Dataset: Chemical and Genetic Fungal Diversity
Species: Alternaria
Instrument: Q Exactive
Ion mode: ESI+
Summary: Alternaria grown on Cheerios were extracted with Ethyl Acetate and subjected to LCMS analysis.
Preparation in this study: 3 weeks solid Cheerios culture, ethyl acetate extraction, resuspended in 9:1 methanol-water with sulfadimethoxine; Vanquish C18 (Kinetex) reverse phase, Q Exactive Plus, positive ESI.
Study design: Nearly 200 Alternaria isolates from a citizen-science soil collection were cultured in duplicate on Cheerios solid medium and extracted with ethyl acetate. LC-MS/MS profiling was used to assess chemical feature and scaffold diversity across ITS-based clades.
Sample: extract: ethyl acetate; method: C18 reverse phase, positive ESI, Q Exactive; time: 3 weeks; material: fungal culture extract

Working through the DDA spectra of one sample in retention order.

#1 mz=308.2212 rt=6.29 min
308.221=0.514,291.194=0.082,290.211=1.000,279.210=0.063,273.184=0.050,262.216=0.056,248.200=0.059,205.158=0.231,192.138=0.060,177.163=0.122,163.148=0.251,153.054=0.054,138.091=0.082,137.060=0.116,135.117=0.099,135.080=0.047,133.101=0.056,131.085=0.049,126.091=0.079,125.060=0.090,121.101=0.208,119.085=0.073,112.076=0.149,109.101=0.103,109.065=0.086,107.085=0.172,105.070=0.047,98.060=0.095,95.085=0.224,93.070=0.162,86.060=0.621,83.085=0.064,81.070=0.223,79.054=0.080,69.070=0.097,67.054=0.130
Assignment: The ion is C18H30NO3+. (p = 1.00).
Fragment ions: 308.221 = precursor; 291.194 = C18H27O3+ loss of NH3; 290.211 = C18H28NO2+ loss of H2O; 273.184 = C18H25O2+ loss of H2O + NH3; 262.216 = C17H28NO+ loss of CH2O2; 248.200 = C16H26NO+ loss of C2H4O2; 205.158 = C14H21O+; 192.138 = C12H18NO+; 177.163 = C13H21+; 163.148 = C12H19+; 153.054 = C8H9O3+; 138.091 = C8H12NO+; 137.060 = C8H9O2+; 135.117 = C10H15+; 135.080 = C9H11O+; 133.101 = C10H13+; 131.085 = C10H11+; 126.091 = C7H12NO+; 125.060 = C7H9O2+; 121.101 = C9H13+; 119.085 = C9H11+; 112.076 = C6H10NO+; 109.101 = C8H13+; 109.065 = C7H9O+; 107.085 = C8H11+; 105.070 = C8H9+; 98.060 = C5H8NO+; 95.085 = C7H11+; 93.070 = C7H9+; 86.060 = C4H8NO+; 83.085 = C6H11+; 81.070 = C6H9+; 79.054 = C6H7+; 69.070 = C5H9+; 67.054 = C5H7+

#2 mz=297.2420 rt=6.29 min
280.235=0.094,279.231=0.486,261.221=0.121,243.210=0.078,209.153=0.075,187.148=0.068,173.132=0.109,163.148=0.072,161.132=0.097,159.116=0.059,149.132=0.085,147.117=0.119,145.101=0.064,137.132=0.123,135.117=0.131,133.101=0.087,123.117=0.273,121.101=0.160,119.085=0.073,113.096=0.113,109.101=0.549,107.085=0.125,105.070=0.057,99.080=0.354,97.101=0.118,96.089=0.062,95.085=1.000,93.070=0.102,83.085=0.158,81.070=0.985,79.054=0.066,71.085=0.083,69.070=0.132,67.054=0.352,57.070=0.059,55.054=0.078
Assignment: The ion is C18H33O3+. (p = 1.00).
Fragment ions: 279.231 = C18H31O2+ loss of H2O; 261.221 = C18H29O+ loss of 2 H2O; 243.210 = C18H27+ loss of 3 H2O; 209.153 = C13H21O2+ loss of C5H12O; 163.148 = C12H19+; 161.132 = C12H17+; 159.116 = C12H15+; 149.132 = C11H17+; 147.117 = C11H15+; 145.101 = C11H13+; 137.132 = C10H17+; 135.117 = C10H15+; 133.101 = C10H13+; 123.117 = C9H15+; 121.101 = C9H13+; 119.085 = C9H11+; 113.096 = C7H13O+; 109.101 = C8H13+; 107.085 = C8H11+; 105.070 = C8H9+; 99.080 = C6H11O+; 97.101 = C7H13+; 95.085 = C7H11+; 93.070 = C7H9+; 83.085 = C6H11+; 81.070 = C6H9+; 79.054 = C6H7+; 71.085 = C5H11+; 69.070 = C5H9+; 67.054 = C5H7+; 57.070 = C4H9+; 55.054 = C4H7+

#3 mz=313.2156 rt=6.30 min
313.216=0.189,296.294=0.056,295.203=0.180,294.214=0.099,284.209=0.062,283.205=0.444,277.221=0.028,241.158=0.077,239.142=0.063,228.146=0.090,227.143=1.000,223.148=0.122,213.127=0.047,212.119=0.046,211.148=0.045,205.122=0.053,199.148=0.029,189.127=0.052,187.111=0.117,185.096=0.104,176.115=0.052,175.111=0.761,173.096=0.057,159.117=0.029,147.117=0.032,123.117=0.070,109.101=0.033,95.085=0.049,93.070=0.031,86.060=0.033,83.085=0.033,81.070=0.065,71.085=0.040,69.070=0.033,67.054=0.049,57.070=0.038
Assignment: The ion is C21H29O2+. (p = 1.00).
Fragment ions: 313.216 = precursor; 283.205 = C20H27O+ loss of CH2O; 241.158 = C17H21O+ loss of C4H8O; 239.142 = C17H19O+ loss of C4H10O; 227.143 = C16H19O+ loss of C5H10O; 223.148 = C17H19+ loss of C4H10O2; 213.127 = C15H17O+; 211.148 = C16H19+; 205.122 = C13H17O2+; 189.127 = C13H17O+; 187.111 = C13H15O+; 185.096 = C13H13O+; 175.111 = C12H15O+; 173.096 = C12H13O+; 123.117 = C9H15+; 95.085 = C7H11+; 81.070 = C6H9+; 67.054 = C5H7+

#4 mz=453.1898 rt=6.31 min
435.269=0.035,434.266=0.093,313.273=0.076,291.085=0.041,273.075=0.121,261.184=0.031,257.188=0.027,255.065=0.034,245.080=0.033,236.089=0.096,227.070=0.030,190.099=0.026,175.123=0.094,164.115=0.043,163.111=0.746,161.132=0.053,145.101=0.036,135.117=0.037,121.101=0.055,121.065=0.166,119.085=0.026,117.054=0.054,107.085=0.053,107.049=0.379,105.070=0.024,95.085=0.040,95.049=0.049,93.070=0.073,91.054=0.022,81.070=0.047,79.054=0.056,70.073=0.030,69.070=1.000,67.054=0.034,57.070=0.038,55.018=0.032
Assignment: C26H29O7+; most likely C26H28O7 as [M+H]+. No structure assigned. (p = 0.92).
Fragment ions: 291.085 = C15H15O6+; 273.075 = C15H13O5+; 163.111 = C11H15O+; 161.132 = C12H17+; 121.101 = C9H13+; 121.065 = C8H9O+; 117.054 = C5H9O3+; 107.085 = C8H11+; 107.049 = C7H7O+; 95.085 = C7H11+; 95.049 = C6H7O+; 93.070 = C7H9+; 81.070 = C6H9+; 79.054 = C6H7+; 69.070 = C5H9+
Candidates for C26H28O7 [M+H]+, with the chance of each: 44% Bulgarialactone b, CCC(C)C=CC=CC=CC(=O)C=C(O)C1=C2C=C3CC(CO)OC=C3C(=O)C2(C)OC1=O; 56% none of these

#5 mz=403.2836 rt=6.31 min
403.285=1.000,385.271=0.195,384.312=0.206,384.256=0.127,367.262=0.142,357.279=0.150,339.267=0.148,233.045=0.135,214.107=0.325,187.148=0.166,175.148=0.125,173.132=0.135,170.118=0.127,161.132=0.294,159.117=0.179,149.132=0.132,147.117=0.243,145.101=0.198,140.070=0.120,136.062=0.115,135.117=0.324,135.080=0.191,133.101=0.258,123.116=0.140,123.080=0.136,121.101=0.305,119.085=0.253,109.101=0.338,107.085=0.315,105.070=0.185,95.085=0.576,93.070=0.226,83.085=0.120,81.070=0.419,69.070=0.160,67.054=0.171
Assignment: The ion is C25H39O4+. (p = 1.00).
Fragment ions: 403.285 = precursor; 367.262 = C25H35O2+ loss of 2 H2O; 357.279 = C24H37O2+ loss of CH2O2; 339.267 = C24H35O+ loss of CH2O2 + H2O; 187.148 = C14H19+; 175.148 = C13H19+; 173.132 = C13H17+; 161.132 = C12H17+; 159.117 = C12H15+; 149.132 = C11H17+; 147.117 = C11H15+; 145.101 = C11H13+; 135.117 = C10H15+; 135.080 = C9H11O+; 133.101 = C10H13+; 123.116 = C9H15+; 123.080 = C8H11O+; 121.101 = C9H13+; 119.085 = C9H11+; 109.101 = C8H13+; 107.085 = C8H11+; 105.070 = C8H9+; 95.085 = C7H11+; 93.070 = C7H9+; 83.085 = C6H11+; 81.070 = C6H9+; 69.070 = C5H9+; 67.054 = C5H7+

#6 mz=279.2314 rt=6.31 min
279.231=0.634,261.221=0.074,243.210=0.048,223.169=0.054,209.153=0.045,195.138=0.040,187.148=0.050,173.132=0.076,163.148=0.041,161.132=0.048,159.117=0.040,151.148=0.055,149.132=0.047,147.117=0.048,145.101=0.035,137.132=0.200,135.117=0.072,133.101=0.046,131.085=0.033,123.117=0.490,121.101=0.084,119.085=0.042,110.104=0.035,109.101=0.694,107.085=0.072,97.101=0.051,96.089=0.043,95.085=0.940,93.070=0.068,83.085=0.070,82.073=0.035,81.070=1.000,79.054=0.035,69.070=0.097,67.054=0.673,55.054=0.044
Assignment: The ion is C18H31O2+. (p = 1.00).
Fragment ions: 279.231 = precursor; 261.221 = C18H29O+ loss of H2O; 243.210 = C18H27+ loss of 2 H2O; 223.169 = C14H23O2+ loss of C4H8; 209.153 = C13H21O2+ loss of C5H10; 163.148 = C12H19+; 161.132 = C12H17+; 151.148 = C11H19+; 149.132 = C11H17+; 147.117 = C11H15+; 137.132 = C10H17+; 135.117 = C10H15+; 133.101 = C10H13+; 123.117 = C9H15+; 121.101 = C9H13+; 119.085 = C9H11+; 109.101 = C8H13+; 107.085 = C8H11+; 97.101 = C7H13+; 95.085 = C7H11+; 93.070 = C7H9+; 83.085 = C6H11+; 81.070 = C6H9+; 69.070 = C5H9+; 67.054 = C5H7+; 55.054 = C4H7+

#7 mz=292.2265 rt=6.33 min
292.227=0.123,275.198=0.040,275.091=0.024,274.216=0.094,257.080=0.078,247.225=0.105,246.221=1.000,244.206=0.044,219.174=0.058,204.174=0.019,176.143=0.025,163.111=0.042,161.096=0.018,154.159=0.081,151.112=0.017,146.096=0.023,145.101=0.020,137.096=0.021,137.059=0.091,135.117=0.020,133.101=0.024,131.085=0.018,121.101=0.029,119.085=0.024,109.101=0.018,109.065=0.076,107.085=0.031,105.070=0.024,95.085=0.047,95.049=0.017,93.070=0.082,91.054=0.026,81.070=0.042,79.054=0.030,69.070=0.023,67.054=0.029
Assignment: The ion is C18H30NO2+. (p = 0.99).
Fragment ions: 292.227 = precursor; 274.216 = C18H28NO+ loss of H2O; 246.221 = C17H28N+ loss of CH2O2; 244.206 = C17H26N+ loss of CH4O2; 219.174 = C15H23O+ loss of C3H7NO; 163.111 = C11H15O+; 154.159 = C10H20N+; 137.059 = C8H9O2+; 109.065 = C7H9O+; 95.085 = C7H11+; 93.070 = C7H9+; 81.070 = C6H9+

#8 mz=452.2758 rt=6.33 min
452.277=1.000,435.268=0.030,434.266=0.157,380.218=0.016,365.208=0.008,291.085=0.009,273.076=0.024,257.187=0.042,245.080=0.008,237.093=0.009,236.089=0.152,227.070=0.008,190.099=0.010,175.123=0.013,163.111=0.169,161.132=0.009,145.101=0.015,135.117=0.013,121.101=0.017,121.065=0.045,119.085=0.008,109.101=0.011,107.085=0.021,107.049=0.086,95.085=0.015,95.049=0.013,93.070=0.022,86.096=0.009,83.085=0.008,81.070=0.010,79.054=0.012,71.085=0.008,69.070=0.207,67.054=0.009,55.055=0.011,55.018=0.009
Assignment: C26H39NNaO4+; most likely C26H39NO4 as [M+Na]+. No structure assigned. (p = 0.94).
Fragment ions: 452.277 = precursor; 434.266 = C26H37NNaO3+ loss of H2O; 380.218 = C22H31NNaO3+ loss of C4H8O; 257.187 = C16H26NaO+; 236.089 = C10H15NNaO4+; 163.111 = C11H15O+; 161.132 = C12H17+; 145.101 = C11H13+; 135.117 = C10H15+; 121.101 = C9H13+; 121.065 = C8H9O+; 109.101 = C8H13+; 107.085 = C8H11+; 107.049 = C7H7O+; 95.085 = C7H11+; 95.049 = C6H7O+; 93.070 = C7H9+; 86.096 = C5H12N+; 81.070 = C6H9+; 79.054 = C6H7+; 71.085 = C5H11+; 69.070 = C5H9+; 67.054 = C5H7+; 55.055 = C4H7+; 55.018 = C3H3O+

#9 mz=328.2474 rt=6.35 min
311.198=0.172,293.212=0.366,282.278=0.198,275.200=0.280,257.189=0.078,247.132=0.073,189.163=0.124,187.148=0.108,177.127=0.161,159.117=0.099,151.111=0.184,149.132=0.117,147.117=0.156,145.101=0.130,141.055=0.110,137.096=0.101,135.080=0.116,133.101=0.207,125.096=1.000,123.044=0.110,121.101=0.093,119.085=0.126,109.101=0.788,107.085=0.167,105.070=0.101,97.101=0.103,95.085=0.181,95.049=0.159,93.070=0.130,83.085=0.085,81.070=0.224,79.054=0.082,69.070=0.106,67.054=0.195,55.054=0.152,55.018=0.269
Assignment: C18H34NO4+; most likely C18H30O4 as [M+NH4]+. No structure assigned. Likely class: Fatty Acyls. (p = 0.96).
Fragment ions: 275.200 = C18H27O2+ loss of 2 H2O + NH3; 257.189 = C18H25O+ loss of H9NO3; 177.127 = C12H17O+; 159.117 = C12H15+; 151.111 = C10H15O+; 149.132 = C11H17+; 147.117 = C11H15+; 145.101 = C11H13+; 141.055 = C7H9O3+; 137.096 = C9H13O+; 135.080 = C9H11O+; 133.101 = C10H13+; 125.096 = C8H13O+; 123.044 = C7H7O2+; 121.101 = C9H13+; 119.085 = C9H11+; 109.101 = C8H13+; 107.085 = C8H11+; 105.070 = C8H9+; 97.101 = C7H13+; 95.085 = C7H11+; 95.049 = C6H7O+; 93.070 = C7H9+; 83.085 = C6H11+; 81.070 = C6H9+; 79.054 = C6H7+; 69.070 = C5H9+; 67.054 = C5H7+; 55.054 = C4H7+; 55.018 = C3H3O+

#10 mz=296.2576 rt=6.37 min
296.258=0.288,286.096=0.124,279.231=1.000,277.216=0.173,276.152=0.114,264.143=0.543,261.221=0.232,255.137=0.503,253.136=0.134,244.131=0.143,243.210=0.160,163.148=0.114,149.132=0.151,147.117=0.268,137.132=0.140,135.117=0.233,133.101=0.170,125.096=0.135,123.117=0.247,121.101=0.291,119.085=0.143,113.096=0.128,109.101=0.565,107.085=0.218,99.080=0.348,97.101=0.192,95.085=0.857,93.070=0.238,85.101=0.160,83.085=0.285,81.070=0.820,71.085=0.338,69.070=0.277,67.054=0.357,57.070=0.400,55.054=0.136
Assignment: The ion is C18H34NO2+. (p = 0.99).
Fragment ions: 296.258 = precursor; 279.231 = C18H31O2+ loss of NH3; 261.221 = C18H29O+ loss of H2O + NH3; 243.210 = C18H27+ loss of 2 H2O + NH3; 163.148 = C12H19+; 149.132 = C11H17+; 147.117 = C11H15+; 137.132 = C10H17+; 135.117 = C10H15+; 133.101 = C10H13+; 125.096 = C8H13O+; 123.117 = C9H15+; 121.101 = C9H13+; 119.085 = C9H11+; 113.096 = C7H13O+; 109.101 = C8H13+; 107.085 = C8H11+; 99.080 = C6H11O+; 97.101 = C7H13+; 95.085 = C7H11+; 93.070 = C7H9+; 85.101 = C6H13+; 83.085 = C6H11+; 81.070 = C6H9+; 71.085 = C5H11+; 69.070 = C5H9+; 67.054 = C5H7+; 57.070 = C4H9+; 55.054 = C4H7+

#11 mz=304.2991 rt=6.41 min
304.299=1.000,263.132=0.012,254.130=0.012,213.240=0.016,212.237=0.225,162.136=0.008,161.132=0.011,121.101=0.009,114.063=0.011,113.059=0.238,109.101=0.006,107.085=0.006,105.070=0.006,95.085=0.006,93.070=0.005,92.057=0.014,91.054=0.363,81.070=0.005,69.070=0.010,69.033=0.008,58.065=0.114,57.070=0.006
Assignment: [M]+ of C21H38N: Benzododecinium, CCCCCCCCCCCC[N+](C)(C)Cc1ccccc1, or an isomer much like it. (p = 0.98).
Fragment ions: 304.299 = precursor; 212.237 = C14H30N+ loss of C7H8; 91.054 = C7H7+; 58.065 = C3H8N+
Candidates for C21H38N [M]+, with the chance of each: 98% Benzododecinium, CCCCCCCCCCCC[N+](C)(C)Cc1ccccc1; 2% none of these

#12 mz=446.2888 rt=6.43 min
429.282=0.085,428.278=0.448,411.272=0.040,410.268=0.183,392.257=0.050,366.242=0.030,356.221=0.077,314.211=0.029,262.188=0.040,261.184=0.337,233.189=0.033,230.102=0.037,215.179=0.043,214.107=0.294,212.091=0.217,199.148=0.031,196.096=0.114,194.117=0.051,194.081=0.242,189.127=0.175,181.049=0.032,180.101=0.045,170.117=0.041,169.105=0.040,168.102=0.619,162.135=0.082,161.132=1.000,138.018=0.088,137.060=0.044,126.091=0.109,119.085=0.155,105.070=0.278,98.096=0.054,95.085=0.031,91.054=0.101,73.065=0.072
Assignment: The ion is C26H40NO5+. (p = 0.98).
Fragment ions: 428.278 = C26H38NO4+ loss of H2O; 410.268 = C26H36NO3+ loss of 2 H2O; 392.257 = C26H34NO2+ loss of 3 H2O; 356.221 = C22H30NO3+ loss of C4H10O2; 261.184 = C17H25O2+; 215.179 = C16H23+; 214.107 = C10H16NO4+; 212.091 = C10H14NO4+; 196.096 = C10H14NO3+; 194.117 = C11H16NO2+; 194.081 = C10H12NO3+; 189.127 = C13H17O+; 180.101 = C10H14NO2+; 170.117 = C9H16NO2+; 168.102 = C9H14NO2+; 161.132 = C12H17+; 138.018 = C6H4NO3+; 137.060 = C8H9O2+; 126.091 = C7H12NO+; 119.085 = C9H11+; 105.070 = C8H9+; 98.096 = C6H12N+; 91.054 = C7H7+; 73.065 = C4H9O+

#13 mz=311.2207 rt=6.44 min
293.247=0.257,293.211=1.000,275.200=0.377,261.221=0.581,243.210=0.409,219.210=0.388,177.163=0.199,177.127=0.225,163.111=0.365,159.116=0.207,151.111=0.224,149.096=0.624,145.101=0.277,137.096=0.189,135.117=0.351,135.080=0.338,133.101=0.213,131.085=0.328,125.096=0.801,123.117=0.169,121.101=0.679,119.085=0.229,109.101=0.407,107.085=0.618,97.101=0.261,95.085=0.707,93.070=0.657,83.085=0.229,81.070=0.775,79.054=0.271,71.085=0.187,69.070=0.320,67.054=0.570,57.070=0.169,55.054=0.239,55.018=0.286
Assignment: The ion is C18H31O4+. (p = 1.00).
Fragment ions: 293.211 = C18H29O3+ loss of H2O; 275.200 = C18H27O2+ loss of 2 H2O; 219.210 = C16H27+ loss of C2H4O4; 177.163 = C13H21+; 177.127 = C12H17O+; 163.111 = C11H15O+; 159.116 = C12H15+; 151.111 = C10H15O+; 149.096 = C10H13O+; 145.101 = C11H13+; 137.096 = C9H13O+; 135.117 = C10H15+; 135.080 = C9H11O+; 133.101 = C10H13+; 131.085 = C10H11+; 125.096 = C8H13O+; 123.117 = C9H15+; 121.101 = C9H13+; 119.085 = C9H11+; 109.101 = C8H13+; 107.085 = C8H11+; 97.101 = C7H13+; 95.085 = C7H11+; 93.070 = C7H9+; 83.085 = C6H11+; 81.070 = C6H9+; 79.054 = C6H7+; 71.085 = C5H11+; 69.070 = C5H9+; 67.054 = C5H7+; 57.070 = C4H9+; 55.054 = C4H7+; 55.018 = C3H3O+

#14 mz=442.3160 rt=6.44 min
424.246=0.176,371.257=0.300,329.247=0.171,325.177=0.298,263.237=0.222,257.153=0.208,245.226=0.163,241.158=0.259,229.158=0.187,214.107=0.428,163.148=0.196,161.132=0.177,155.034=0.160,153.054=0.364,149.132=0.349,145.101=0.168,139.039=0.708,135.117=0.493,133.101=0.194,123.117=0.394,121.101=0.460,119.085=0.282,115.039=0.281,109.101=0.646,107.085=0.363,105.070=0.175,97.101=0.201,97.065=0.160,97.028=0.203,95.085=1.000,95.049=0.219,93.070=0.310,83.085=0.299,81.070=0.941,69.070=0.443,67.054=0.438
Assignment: The ion is C24H44NO6+. (p = 0.99).
Fragment ions: 371.257 = C24H35O3+ loss of H9NO3; 329.247 = C22H33O2+; 263.237 = C18H31O+; 245.226 = C18H29+; 241.158 = C17H21O+; 229.158 = C16H21O+; 214.107 = C10H16NO4+; 163.148 = C12H19+; 161.132 = C12H17+; 155.034 = C7H7O4+; 153.054 = C8H9O3+; 149.132 = C11H17+; 145.101 = C11H13+; 139.039 = C7H7O3+; 135.117 = C10H15+; 133.101 = C10H13+; 123.117 = C9H15+; 121.101 = C9H13+; 119.085 = C9H11+; 115.039 = C5H7O3+; 109.101 = C8H13+; 107.085 = C8H11+; 105.070 = C8H9+; 97.101 = C7H13+; 97.065 = C6H9O+; 97.028 = C5H5O2+; 95.085 = C7H11+; 95.049 = C6H7O+; 93.070 = C7H9+; 83.085 = C6H11+; 81.070 = C6H9+; 69.070 = C5H9+; 67.054 = C5H7+

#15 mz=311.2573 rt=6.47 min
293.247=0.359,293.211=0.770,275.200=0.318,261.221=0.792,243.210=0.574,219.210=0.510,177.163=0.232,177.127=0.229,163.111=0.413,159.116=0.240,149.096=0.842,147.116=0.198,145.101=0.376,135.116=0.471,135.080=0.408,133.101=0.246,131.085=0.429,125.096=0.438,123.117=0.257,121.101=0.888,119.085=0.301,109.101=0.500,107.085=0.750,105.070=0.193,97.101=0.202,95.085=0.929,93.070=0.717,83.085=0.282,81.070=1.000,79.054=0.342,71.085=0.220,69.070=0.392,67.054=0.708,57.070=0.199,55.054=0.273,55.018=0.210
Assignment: The ion is C19H35O3+. (p = 1.00).
Fragment ions: 293.247 = C19H33O2+ loss of H2O; 261.221 = C18H29O+ loss of CH6O2; 243.210 = C18H27+ loss of CH8O3; 219.210 = C16H27+ loss of C3H8O3; 177.163 = C13H21+; 163.111 = C11H15O+; 159.116 = C12H15+; 149.096 = C10H13O+; 147.116 = C11H15+; 145.101 = C11H13+; 135.116 = C10H15+; 135.080 = C9H11O+; 133.101 = C10H13+; 131.085 = C10H11+; 125.096 = C8H13O+; 123.117 = C9H15+; 121.101 = C9H13+; 119.085 = C9H11+; 109.101 = C8H13+; 107.085 = C8H11+; 105.070 = C8H9+; 97.101 = C7H13+; 95.085 = C7H11+; 93.070 = C7H9+; 83.085 = C6H11+; 81.070 = C6H9+; 79.054 = C6H7+; 71.085 = C5H11+; 69.070 = C5H9+; 67.054 = C5H7+; 57.070 = C4H9+; 55.054 = C4H7+; 55.018 = C3H3O+

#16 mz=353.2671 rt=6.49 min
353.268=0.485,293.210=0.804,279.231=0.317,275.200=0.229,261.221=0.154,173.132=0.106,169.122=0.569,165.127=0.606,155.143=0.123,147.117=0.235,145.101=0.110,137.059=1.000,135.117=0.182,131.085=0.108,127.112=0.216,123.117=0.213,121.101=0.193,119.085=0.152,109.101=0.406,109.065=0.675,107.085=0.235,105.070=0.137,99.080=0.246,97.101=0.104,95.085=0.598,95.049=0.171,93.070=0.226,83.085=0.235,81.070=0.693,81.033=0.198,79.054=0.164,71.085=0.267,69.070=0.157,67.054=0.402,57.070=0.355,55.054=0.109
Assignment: C21H37O4+; most likely C21H36O4 as [M+H]+. No structure assigned. (p = 0.83).
Fragment ions: 353.268 = precursor; 293.210 = C18H29O3+ loss of C3H8O; 279.231 = C18H31O2+ loss of C3H6O2; 275.200 = C18H27O2+ loss of C3H10O2; 261.221 = C18H29O+ loss of C3H8O3; 173.132 = C13H17+; 169.122 = C10H17O2+; 165.127 = C11H17O+; 155.143 = C10H19O+; 147.117 = C11H15+; 145.101 = C11H13+; 137.059 = C8H9O2+; 135.117 = C10H15+; 131.085 = C10H11+; 127.112 = C8H15O+; 123.117 = C9H15+; 121.101 = C9H13+; 119.085 = C9H11+; 109.101 = C8H13+; 109.065 = C7H9O+; 107.085 = C8H11+; 105.070 = C8H9+; 99.080 = C6H11O+; 97.101 = C7H13+; 95.085 = C7H11+; 95.049 = C6H7O+; 93.070 = C7H9+; 83.085 = C6H11+; 81.070 = C6H9+; 81.033 = C5H5O+; 79.054 = C6H7+; 71.085 = C5H11+; 69.070 = C5H9+; 67.054 = C5H7+; 57.070 = C4H9+; 55.054 = C4H7+

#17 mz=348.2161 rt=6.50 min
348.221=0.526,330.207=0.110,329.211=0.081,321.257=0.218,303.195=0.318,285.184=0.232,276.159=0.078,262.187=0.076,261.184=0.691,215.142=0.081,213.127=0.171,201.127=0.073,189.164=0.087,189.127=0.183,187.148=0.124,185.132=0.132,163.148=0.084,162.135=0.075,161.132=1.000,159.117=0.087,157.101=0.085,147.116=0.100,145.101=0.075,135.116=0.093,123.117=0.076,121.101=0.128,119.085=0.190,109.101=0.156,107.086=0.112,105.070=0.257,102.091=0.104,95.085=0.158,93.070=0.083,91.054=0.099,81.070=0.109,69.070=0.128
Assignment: The ion is C20H30NO4+. (p = 0.99).
Fragment ions: 330.207 = C20H28NO3+ loss of H2O; 303.195 = C19H27O3+ loss of CH3NO; 285.184 = C19H25O2+ loss of CH5NO2; 276.159 = C16H22NO3+ loss of C4H8O; 261.184 = C17H25O2+ loss of C3H5NO2; 215.142 = C15H19O+; 213.127 = C15H17O+; 201.127 = C14H17O+; 189.164 = C14H21+; 189.127 = C13H17O+; 187.148 = C14H19+; 185.132 = C14H17+; 163.148 = C12H19+; 161.132 = C12H17+; 159.117 = C12H15+; 157.101 = C12H13+; 147.116 = C11H15+; 145.101 = C11H13+; 135.116 = C10H15+; 123.117 = C9H15+; 121.101 = C9H13+; 119.085 = C9H11+; 109.101 = C8H13+; 107.086 = C8H11+; 105.070 = C8H9+; 102.091 = C5H12NO+; 95.085 = C7H11+; 93.070 = C7H9+; 91.054 = C7H7+; 81.070 = C6H9+; 69.070 = C5H9+

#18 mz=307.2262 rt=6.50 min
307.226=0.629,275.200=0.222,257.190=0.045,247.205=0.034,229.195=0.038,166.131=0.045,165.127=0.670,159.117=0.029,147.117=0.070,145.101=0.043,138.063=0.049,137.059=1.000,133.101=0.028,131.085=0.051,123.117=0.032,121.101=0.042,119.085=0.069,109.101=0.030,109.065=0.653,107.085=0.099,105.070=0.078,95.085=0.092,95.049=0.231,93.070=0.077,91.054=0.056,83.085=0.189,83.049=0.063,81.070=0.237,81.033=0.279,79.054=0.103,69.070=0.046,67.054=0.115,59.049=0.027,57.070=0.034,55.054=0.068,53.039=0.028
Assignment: The ion is C19H31O3+. (p = 1.00).
Fragment ions: 307.226 = precursor; 275.200 = C18H27O2+ loss of CH4O; 257.190 = C18H25O+ loss of CH6O2; 165.127 = C11H17O+; 147.117 = C11H15+; 145.101 = C11H13+; 137.059 = C8H9O2+; 131.085 = C10H11+; 121.101 = C9H13+; 119.085 = C9H11+; 109.065 = C7H9O+; 107.085 = C8H11+; 105.070 = C8H9+; 95.085 = C7H11+; 95.049 = C6H7O+; 93.070 = C7H9+; 91.054 = C7H7+; 83.085 = C6H11+; 83.049 = C5H7O+; 81.070 = C6H9+; 81.033 = C5H5O+; 79.054 = C6H7+; 69.070 = C5H9+; 67.054 = C5H7+; 55.054 = C4H7+
